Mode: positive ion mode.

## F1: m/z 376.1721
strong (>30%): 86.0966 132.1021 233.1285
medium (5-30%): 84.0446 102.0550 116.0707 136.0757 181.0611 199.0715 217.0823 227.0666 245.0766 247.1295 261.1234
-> Likely formula C15H25N3O8 ([M+H]+, ion C15H26N3O8+). (p = 0.90). Eluted at 61 s.
Peak assignments: 84.0446: C4H6NO+ | 86.0966: C5H12N+ | 102.0550: C4H8NO2+ | 116.0707: C5H10NO2+ | 132.1021: C6H14NO2+ | 136.0757: C8H10NO+ | 181.0611: C8H9N2O3+ (C7H17NO5 lost) | 199.0715: C8H11N2O4+ (C7H15NO4 lost) | 217.0823: C8H13N2O5+ (C7H13NO3 lost) | 227.0666: C9H11N2O5+ (C6H15NO3 lost) | 233.1285: C13H17N2O2+ (C2H9NO6 lost) | 245.0766: C9H13N2O6+ (C6H13NO2 lost) | 247.1295: C10H19N2O5+ (C5H7NO3 lost) | 261.1234: C14H17N2O3+ (CH9NO5 lost)

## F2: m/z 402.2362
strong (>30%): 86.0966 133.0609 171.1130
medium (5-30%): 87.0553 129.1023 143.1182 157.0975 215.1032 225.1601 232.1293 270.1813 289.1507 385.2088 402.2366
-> Likely formula C17H31N5O6 ([M+H]+, ion C17H32N5O6+). Class: Polypeptides. (p = 0.98). Eluted at 61 s.
Chance of each structure for C17H31N5O6 [M+H]+: 0.07 CCC(C)C(N)C(=O)NCC(=O)NC(C(=O)NC(CC(N)=O)C(=O)O)C(C)C (in silico) | 0.05 CC(C)CC(N)C(=O)NCC(=O)NC(C(=O)NC(CC(N)=O)C(=O)O)C(C)C (in silico) | 0.88 other
Peak assignments: 86.0966: C5H12N+ | 87.0553: C3H7N2O+ | 129.1023: C6H13N2O+ | 133.0609: C4H9N2O3+ | 143.1182: C7H15N2O+ | 157.0975: C7H13N2O2+ | 171.1130: C8H15N2O2+ | 215.1032: C9H15N2O4+ (C8H17N3O2 lost) | 225.1601: C12H21N2O2+ (C5H11N3O4 lost) | 232.1293: C9H18N3O4+ (C8H14N2O2 lost) | 270.1813: C13H24N3O3+ (C4H8N2O3 lost) | 289.1507: C11H21N4O5+ (C6H11NO lost) | 385.2088: C17H29N4O6+ (NH3 lost) | 402.2366: precursor

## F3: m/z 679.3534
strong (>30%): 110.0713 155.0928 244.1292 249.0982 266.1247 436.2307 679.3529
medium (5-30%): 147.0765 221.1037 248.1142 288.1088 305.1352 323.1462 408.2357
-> Likely formula C29H46N10O9 ([M+H]+, ion C29H47N10O9+). Class: Polypeptides. (p = 1.00). Eluted at 62 s.
Chance of each structure for C29H46N10O9 [M+H]+: 0.42 CC(C)CC(NC(=O)CNC(=O)C(CCC(N)=O)NC(=O)C(N)Cc1cnc[nH]1)C(=O)N1CCCC1C(=O)NC(CCC(N)=O)C(=O)O | 0.05 CCC(C)C(NC(=O)CNC(=O)C(CCC(N)=O)NC(=O)C(N)Cc1cnc[nH]1)C(=O)N1CCCC1C(=O)NC(CCC(N)=O)C(=O)O (in silico) | 0.53 other
Peak assignments: 110.0713: C5H8N3+ | 147.0765: C5H11N2O3+ | 155.0928: C6H11N4O+ | 221.1037: C10H13N4O2+ | 244.1292: C10H18N3O4+ | 679.3529: precursor

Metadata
Source: Bacillus subtilis
MS platform: Q Exactive
Sample metadata: medium: LB
Project: Bacilus subtilis fungus interaction II
